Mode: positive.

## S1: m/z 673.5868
305.2451 (1.00) [C18H34NaO2+]
673.5886 (0.64) [C45H78NaO2+ (precursor)]
369.3517 (0.29) [C27H45+]
306.2484 (0.14)
147.1168 (0.10) [C11H15+]
161.1324 (0.10) [C12H17+]
370.3547 (0.07)
135.1168 (0.07) [C10H15+]
175.1480 (0.06) [C13H19+]
149.1324 (0.06) [C11H17+]
109.1010 (0.05) [C8H13+]
Annotation: Ion C45H78NaO2+, likely [M+Na]+ of C45H78O2; structure open. Likely class: Steroids and steroid derivatives. (p = 0.97). It comes off at 29.0 min.

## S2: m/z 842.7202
825.6503 (1.00)
545.4544 (0.32) [C35H61O4+]
571.4655 (0.27)
547.4484 (0.21)
599.5065 (0.20)
573.4676 (0.13)
807.6638 (0.12)
543.4718 (0.08)
597.4734 (0.05)
Annotation: [M+NH4]+ of TG 50:5, C53H92O6 (rule-based lipid annotation). It comes off at 26.1 min.

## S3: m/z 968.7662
91.0539 (1.00) [C7H7+]
337.2737 (0.92) [C21H37O3+]
119.0854 (0.90) [C9H11+]
133.1011 (0.85) [C10H13+]
95.0852 (0.78) [C7H11+]
105.0696 (0.75) [C8H9+]
131.0855 (0.69) [C10H11+]
203.1794 (0.67) [C15H23+]
647.5026 (0.60) [C43H67O4+]
121.1010 (0.57) [C9H13+]
93.0695 (0.57) [C7H9+]
117.0697 (0.56) [C9H9+]
623.5032 (0.49) [C41H67O4+]
107.0854 (0.48) [C8H11+]
145.1011 (0.47) [C11H13+]
147.1168 (0.46) [C11H15+]
109.1010 (0.44) [C8H13+]
648.5065 (0.44)
171.1167 (0.37) [C13H15+]
161.1324 (0.34) [C12H17+]
624.5065 (0.32)
135.1168 (0.31) [C10H15+]
159.1168 (0.30) [C12H15+]
129.0699 (0.29) [C10H9+]
157.1011 (0.29) [C12H13+]
175.1480 (0.29) [C13H19+]
143.0855 (0.28) [C11H11+]
185.1326 (0.27) [C14H17+]
Annotation: Lipid: TG 60:12 (C63H98O6, [M+NH4]+). It comes off at 26.2 min.

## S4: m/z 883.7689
883.7721 (1.00) [C55H104NaO6+ (precursor)]
605.5506 (0.14) [C39H73O4+]
579.5343 (0.13) [C37H71O4+]
577.5193 (0.13) [C37H69O4+]
627.5320 (0.13) [C39H72NaO4+]
599.5012 (0.13) [C37H68NaO4+]
601.5168 (0.11)
606.5538 (0.05)
578.5230 (0.05)
600.5048 (0.05)
628.5358 (0.05)
580.5388 (0.04)
602.5205 (0.04)
95.0853 (0.02) [C7H11+]
265.2527 (0.02) [C18H33O+]
109.1011 (0.02) [C8H13+]
239.2371 (0.01) [C16H31O+]
123.1169 (0.01) [C9H15+]
97.1009 (0.01) [C7H13+]
267.2684 (0.01) [C18H35O+]
111.1168 (0.01) [C8H15+]
607.5575 (0.01)
629.5410 (0.01)
135.1169 (0.01) [C10H15+]
137.1326 (0.01) [C10H17+]
581.5421 (0.01)
Annotation: Ion C55H104NaO6+, likely [M+Na]+ of C55H104O6; structure open. Likely class: Glycerolipids. (p = 0.99). It comes off at 28.6 min.

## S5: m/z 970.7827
91.0539 (1.00) [C7H7+]
339.2891 (0.98) [C21H39O3+]
625.5184 (0.82) [C41H69O4+]
119.0854 (0.78) [C9H11+]
131.0854 (0.74) [C10H11+]
133.1011 (0.69) [C10H13+]
95.0852 (0.69) [C7H11+]
105.0697 (0.68) [C8H9+]
649.5190 (0.66) [C43H69O4+]
203.1795 (0.61) [C15H23+]
121.1011 (0.59) [C9H13+]
117.0697 (0.57) [C9H9+]
93.0695 (0.56) [C7H9+]
145.1012 (0.50) [C11H13+]
109.1010 (0.46) [C8H13+]
135.1168 (0.42) [C10H15+]
107.0853 (0.42) [C8H11+]
171.1166 (0.36) [C13H15+]
147.1168 (0.35) [C11H15+]
159.1167 (0.32) [C12H15+]
157.1011 (0.32) [C12H13+]
129.0699 (0.28) [C10H9+]
201.1638 (0.28) [C15H21+]
173.1324 (0.27) [C13H17+]
143.0855 (0.27) [C11H11+]
185.1324 (0.27) [C14H17+]
265.2523 (0.25) [C18H33O+]
269.2261 (0.25) [C20H29+]
Annotation: triacylglycerol; TG 60:11; C63H100O6; [M+NH4]+. Sum composition; the individual chains are not resolved. It comes off at 26.7 min.

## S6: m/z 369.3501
369.3516 (1.00) [C27H45+ (precursor)]
161.1324 (0.22) [C12H17+]
147.1168 (0.22) [C11H15+]
135.1169 (0.16) [C10H15+]
109.1010 (0.10) [C8H13+]
175.1480 (0.10) [C13H19+ (loss of C14H26)]
95.0852 (0.08) [C7H11+]
215.1794 (0.08) [C16H23+ (loss of C11H22)]
149.1324 (0.08) [C11H17+]
259.2421 (0.08) [C19H31+ (loss of C8H14)]
243.2106 (0.08) [C18H27+ (loss of C9H18)]
189.1638 (0.07) [C14H21+ (loss of C13H24)]
257.2263 (0.06) [C19H29+ (loss of C8H16)]
203.1795 (0.06) [C15H23+ (loss of C12H22)]
233.2263 (0.06) [C17H29+ (loss of C10H16)]
123.1168 (0.05) [C9H15+]
287.2732 (0.05) [C21H35+ (loss of C6H10)]
273.2576 (0.05) [C20H33+ (loss of C7H12)]
121.1011 (0.05) [C9H13+]
229.1950 (0.05) [C17H25+ (loss of C10H20)]
163.1480 (0.05) [C12H19+]
133.1012 (0.04) [C10H13+]
247.2422 (0.04) [C18H31+ (loss of C9H14)]
201.1640 (0.04) [C15H21+ (loss of C12H24)]
217.1950 (0.04) [C16H25+ (loss of C11H20)]
205.1952 (0.03) [C15H25+ (loss of C12H20)]
219.2108 (0.03) [C16H27+ (loss of C11H18)]
107.0854 (0.03) [C8H11+]
Annotation: The ion is C27H45+. Likely class: Steroids and steroid derivatives. (p = 1.00). It comes off at 27.5 min.

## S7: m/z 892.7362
876.7147 (1.00)
598.4913 (0.59)
597.4866 (0.52) [C39H65O4+]
95.0852 (0.33) [C7H11+]
596.4747 (0.30)
121.1010 (0.28) [C9H13+]
109.1010 (0.23) [C8H13+]
261.2212 (0.23) [C18H29O+]
135.1168 (0.23) [C10H15+]
93.0694 (0.20) [C7H9+]
595.4712 (0.19) [C39H63O4+]
107.0853 (0.18) [C8H11+]
149.1324 (0.16) [C11H17+]
875.7147 (0.15) [C57H95O6+ (loss of NH3)]
119.0851 (0.15) [C9H11+]
133.1011 (0.14) [C10H13+]
91.0539 (0.14) [C7H7+]
105.0696 (0.14) [C8H9+]
163.1477 (0.14) [C12H19+]
337.2727 (0.13) [C21H37O3+]
161.1322 (0.13) [C12H17+]
145.1008 (0.13) [C11H13+]
147.1167 (0.13) [C11H15+]
123.1166 (0.13) [C9H15+]
263.2365 (0.12) [C18H31O+]
131.0854 (0.11) [C10H11+]
262.2232 (0.11)
159.1167 (0.09) [C12H15+]
Annotation: Lipid: TG 54:8 (C57H94O6, [M+NH4]+). Only the total of carbons and double bonds is known. It comes off at 25.8 min.

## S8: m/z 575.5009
575.5032 (1.00) [C37H67O4+ (precursor)]
95.0852 (0.44) [C7H11+]
109.1010 (0.31) [C8H13+]
123.1168 (0.20) [C9H15+]
263.2369 (0.18) [C18H31O+]
121.1011 (0.14) [C9H13+]
135.1169 (0.12) [C10H15+]
239.2370 (0.11) [C16H31O+]
97.1009 (0.10) [C7H13+]
137.1325 (0.10) [C10H17+]
149.1326 (0.07) [C11H17+]
107.0854 (0.07) [C8H11+]
93.0696 (0.07) [C7H9+]
163.1480 (0.06) [C12H19+]
245.2267 (0.06) [C18H29+]
147.1168 (0.05) [C11H15+]
133.1013 (0.05) [C10H13+]
175.1476 (0.05) [C13H19+]
151.1481 (0.04) [C11H19+]
111.1166 (0.04) [C8H15+]
161.1325 (0.04) [C12H17+]
119.0854 (0.03) [C9H11+]
219.2102 (0.03) [C16H27+]
189.1645 (0.02) [C14H21+]
91.0540 (0.02) [C7H7+]
105.0698 (0.02) [C8H9+]
221.2260 (0.02) [C16H29+]
265.2526 (0.02) [C18H33O+]
Annotation: The ion is C37H67O4+. Likely class: Glycerolipids. (p = 0.99). It comes off at 27.6 min.

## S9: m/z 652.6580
634.6489 (1.00) [C42H84NO2+ (loss of H2O)]
284.2947 (0.41) [C18H38NO+]
635.6533 (0.34)
266.2843 (0.21) [C18H36N+]
368.3887 (0.21) [C24H50NO+]
302.3052 (0.10) [C18H40NO2+]
616.6396 (0.06) [C42H82NO+ (loss of 2 H2O)]
285.2982 (0.05)
Annotation: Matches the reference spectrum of Cer 42:0;O2: C42H85NO3, ion [M+H]+. Only the total of carbons and double bonds is known. Class: ceramide. It comes off at 25.4 min.

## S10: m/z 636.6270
300.2893 (1.00) [C18H38NO2+]
264.2683 (0.72) [C18H34N+]
282.2787 (0.52) [C18H36NO+]
636.6331 (0.28) [C41H82NO3+ (precursor)]
381.3726 (0.19) [C25H49O2+]
250.2535 (0.18) [C17H32N+]
169.1156 (0.05)
106.9301 (0.05)
347.9901 (0.05)
154.9797 (0.05)
272.0443 (0.05)
500.7013 (0.05)
Annotation: Lipid: Cer 18:1;O2/23:0 (C41H81NO3, [M+H]+). It comes off at 24.7 min.

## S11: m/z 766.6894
467.4089 (1.00) [C29H55O4+]
549.4869 (0.98) [C35H65O4+]
521.4561 (0.90) [C33H61O4+]
493.4247 (0.51) [C31H57O4+]
495.4406 (0.35) [C31H59O4+]
95.0852 (0.32) [C7H11+]
109.1010 (0.26) [C8H13+]
183.1741 (0.19) [C12H23O+]
265.2523 (0.16) [C18H33O+]
211.2056 (0.15) [C14H27O+]
123.1167 (0.14) [C9H15+]
577.5184 (0.13) [C37H69O4+ (loss of C10H23NO2)]
135.1167 (0.10) [C10H15+]
97.1008 (0.10) [C7H13+]
121.1009 (0.09) [C9H13+]
111.1166 (0.07) [C8H15+]
523.4726 (0.07) [C33H63O4+]
137.1323 (0.06) [C10H17+]
237.2213 (0.06) [C16H29O+]
239.2367 (0.05) [C16H31O+]
247.2419 (0.05) [C18H31+]
149.1323 (0.05) [C11H17+]
165.1634 (0.04) [C12H21+]
Annotation: Level 3: TG 44:1 | C47H88O6 | [M+NH4]+. Sum composition; the individual chains are not resolved. It comes off at 26.5 min.

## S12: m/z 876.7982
577.5176 (1.00) [C37H69O4+]
603.5331 (0.54) [C39H71O4+]
265.2523 (0.18) [C18H33O+]
95.0852 (0.13) [C7H11+]
109.1010 (0.10) [C8H13+]
135.1167 (0.07) [C10H15+]
121.1010 (0.07) [C9H13+]
239.2368 (0.07) [C16H31O+]
247.2419 (0.06) [C18H31+]
97.1008 (0.06) [C7H13+]
123.1167 (0.05) [C9H15+]
579.5280 (0.05)
149.1324 (0.04) [C11H17+]
Annotation: [M+NH4]+ of TG 52:2, C55H102O6 (rule-based lipid annotation). It comes off at 28.4 min.

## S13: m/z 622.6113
300.2892 (1.00) [C18H38NO2+]
282.2792 (0.43) [C18H36NO+]
264.2680 (0.37) [C18H34N+]
622.6071 (0.23) [C40H80NO3+ (precursor)]
236.2373 (0.14) [C16H30N+]
367.3557 (0.12) [C24H47O2+]
604.6006 (0.06) [C40H78NO2+ (loss of H2O)]
551.9890 (0.06)
536.0014 (0.05)
429.8566 (0.05)
425.4268 (0.04)
283.0764 (0.04)
Annotation: Lipid: Cer 40:1;O2 (C40H79NO3, [M+H]+). Only the total of carbons and double bonds is known. It comes off at 24.3 min.

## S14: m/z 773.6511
614.6224 (1.00) [C42H80NO+ (loss of C2H10NO5P)]
264.2684 (0.58) [C18H34N+]
632.6340 (0.46) [C42H82NO2+ (loss of C2H8NO4P)]
392.3887 (0.24) [C26H50NO+]
184.0733 (0.14) [C5H15NO4P+]
Annotation: The ion is C44H90N2O6P+. Likely class: Organic phosphoric acids and derivatives. (p = 1.00). It comes off at 24.1 min.

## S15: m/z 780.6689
264.2685 (1.00) [C18H34N+]
250.2533 (0.15) [C17H32N+]
252.2688 (0.13) [C17H34N+]
265.2718 (0.13)
282.2792 (0.13) [C18H36NO+]
602.6238 (0.05) [C41H80NO+ (loss of C6H10O6)]
184.0735 (0.04)
Annotation: Ion C47H90NO7+, likely [M+H-H2O]+ of C47H91NO8; structure open. (p = 0.98). It comes off at 23.8 min.

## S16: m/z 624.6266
606.6176 (1.00) [C40H80NO2+ (loss of H2O)]
284.2947 (0.31) [C18H38NO+]
266.2843 (0.16) [C18H36N+]
340.3574 (0.16) [C22H46NO+]
256.2635 (0.12) [C16H34NO+]
588.6076 (0.07) [C40H78NO+ (loss of 2 H2O)]
368.3887 (0.07) [C24H50NO+]
238.2530 (0.07) [C16H32N+]
302.3051 (0.06) [C18H40NO2+]
Annotation: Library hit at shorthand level: Cer 40:0;O2 | C40H81NO3 | [M+H]+. Sum composition; the individual chains are not resolved. Class: ceramide. It comes off at 24.6 min.

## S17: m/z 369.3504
369.3517 (1.00) [C27H45+ (precursor)]
161.1325 (0.14) [C12H17+]
147.1169 (0.12) [C11H15+]
135.1169 (0.10) [C10H15+]
175.1481 (0.07) [C13H19+ (loss of C14H26)]
109.1011 (0.06) [C8H13+]
243.2107 (0.06) [C18H27+ (loss of C9H18)]
149.1324 (0.06) [C11H17+]
259.2421 (0.05) [C19H31+ (loss of C8H14)]
257.2265 (0.05) [C19H29+ (loss of C8H16)]
189.1639 (0.05) [C14H21+ (loss of C13H24)]
215.1795 (0.05) [C16H23+ (loss of C11H22)]
203.1796 (0.04) [C15H23+ (loss of C12H22)]
95.0852 (0.04) [C7H11+]
233.2264 (0.04) [C17H29+ (loss of C10H16)]
287.2734 (0.04) [C21H35+ (loss of C6H10)]
163.1481 (0.04) [C12H19+]
123.1168 (0.03) [C9H15+]
273.2576 (0.03) [C20H33+ (loss of C7H12)]
229.1951 (0.03) [C17H25+ (loss of C10H20)]
247.2421 (0.03) [C18H31+ (loss of C9H14)]
121.1011 (0.03) [C9H13+]
219.2109 (0.03) [C16H27+ (loss of C11H18)]
201.1640 (0.02) [C15H21+ (loss of C12H24)]
217.1952 (0.02) [C16H25+ (loss of C11H20)]
205.1953 (0.02) [C15H25+ (loss of C12H20)]
133.1012 (0.02) [C10H13+]
97.1009 (0.02) [C7H13+]
Annotation: The ion is C27H45+. Likely class: Steroids and steroid derivatives. (p = 1.00). It comes off at 25.2 min.

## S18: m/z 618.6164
264.2685 (1.00) [C18H34N+]
250.2533 (0.23) [C17H32N+]
282.2793 (0.23) [C18H36NO+]
265.2718 (0.14)
252.2688 (0.13) [C17H34N+]
268.2633 (0.04) [C17H34NO+]
Annotation: Fragments are those of a ceramide. Mass fits Cer 18:1;O2/23:0, C41H81NO3, as [M+H-H2O]+. It comes off at 24.7 min.

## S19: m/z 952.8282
333.2786 (1.00) [C22H37O2+]
654.5533 (0.94)
653.5492 (0.84) [C43H73O4+]
603.5338 (0.80) [C39H71O4+]
604.5378 (0.78)
95.0852 (0.74) [C7H11+]
315.2678 (0.71) [C22H35O+]
121.1010 (0.56) [C9H13+]
109.1009 (0.52) [C8H13+]
135.1168 (0.49) [C10H15+]
936.8091 (0.47) [C61H108O6+•]
265.2525 (0.44) [C18H33O+]
341.2826 (0.43) [C24H37O+]
339.2896 (0.43) [C21H39O3+]
578.5223 (0.39)
577.5178 (0.38) [C37H69O4+]
97.1008 (0.33) [C7H13+]
316.2712 (0.31)
119.0854 (0.31) [C9H11+]
680.5663 (0.30)
131.0855 (0.30) [C10H11+]
203.1794 (0.28) [C15H23+]
105.0696 (0.28) [C8H9+]
93.0695 (0.28) [C7H9+]
145.1012 (0.28) [C11H13+]
133.1011 (0.27) [C10H13+]
107.0853 (0.26) [C8H11+]
123.1167 (0.26) [C9H15+]
Annotation: [M+NH4]+ of TG 58:6, C61H106O6 (rule-based lipid annotation). It comes off at 27.8 min.

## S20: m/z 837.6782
654.6158 (1.00)
778.6079 (0.43) [C44H86NNaO6P+ (loss of C3H9N)]
655.6192 (0.36)
779.6127 (0.17)
146.9818 (0.14) [C2H5NaO4P+]
Annotation: Ion C47H95N2NaO6P+, likely [M+Na]+ of C47H95N2O6P; structure open. Likely class: Sphingolipids. (p = 0.99). It comes off at 24.1 min.

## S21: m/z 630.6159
264.2686 (1.00) [C18H34N+]
282.2794 (0.22) [C18H36NO+]
252.2691 (0.14) [C17H34N+]
265.2719 (0.12)
Annotation: Head-group and chain ions give ceramide: Cer 18:1;O2/24:1, C42H81NO3, [M+H-H2O]+. Double-bond positions are not determined. It comes off at 24.3 min.

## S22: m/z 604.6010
264.2685 (1.00) [C18H34N+]
282.2793 (0.23) [C18H36NO+]
252.2690 (0.14) [C17H34N+]
265.2718 (0.14)
236.2376 (0.10) [C16H30N+]
250.2534 (0.06) [C17H32N+]
Annotation: [M+H-H2O]+ of Cer 18:1;O2/22:0, C40H79NO3 (rule-based lipid annotation). Double-bond positions are not determined. It comes off at 24.3 min.

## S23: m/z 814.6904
519.4401 (1.00) [C33H59O4+]
517.4244 (0.93) [C33H57O4+]
597.4865 (0.69) [C39H65O4+]
184.0732 (0.57)
95.0851 (0.38) [C7H11+]
109.1009 (0.30) [C8H13+]
796.5740 (0.29)
121.1009 (0.23) [C9H13+]
261.2210 (0.21) [C18H29O+]
135.1168 (0.21) [C10H15+]
263.2369 (0.20) [C18H31O+]
183.1740 (0.18) [C12H23O+]
123.1167 (0.15) [C9H15+]
107.0853 (0.13) [C8H11+]
149.1326 (0.12) [C11H17+]
93.0694 (0.11) [C7H9+]
133.1009 (0.11) [C10H13+]
161.1324 (0.11) [C12H17+]
163.1479 (0.10) [C12H19+]
797.5730 (0.10)
599.5021 (0.09) [C39H67O4+]
147.1167 (0.09) [C11H15+]
337.2734 (0.09) [C21H37O3+]
105.0696 (0.09) [C8H9+]
175.1484 (0.08) [C13H19+]
137.1323 (0.06) [C10H17+]
97.1004 (0.06) [C7H13+]
119.0855 (0.06) [C9H11+]
Annotation: Level 3: TG 48:5 | C51H88O6 | [M+NH4]+. It comes off at 25.5 min.

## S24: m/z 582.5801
582.5819 (1.00) [C37H76NO3+ (precursor)]
298.3106 (0.40) [C19H40NO+]
311.2946 (0.31) [C20H39O2+]
299.3140 (0.06)
312.2981 (0.05)
316.3213 (0.02) [C19H42NO2+]
Annotation: The ion is C37H76NO3+. (p = 0.95). It comes off at 24.8 min.

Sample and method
Organism: Homo sapiens
Extract: modified Folch chloroform/methanol
Material: plasma
Method: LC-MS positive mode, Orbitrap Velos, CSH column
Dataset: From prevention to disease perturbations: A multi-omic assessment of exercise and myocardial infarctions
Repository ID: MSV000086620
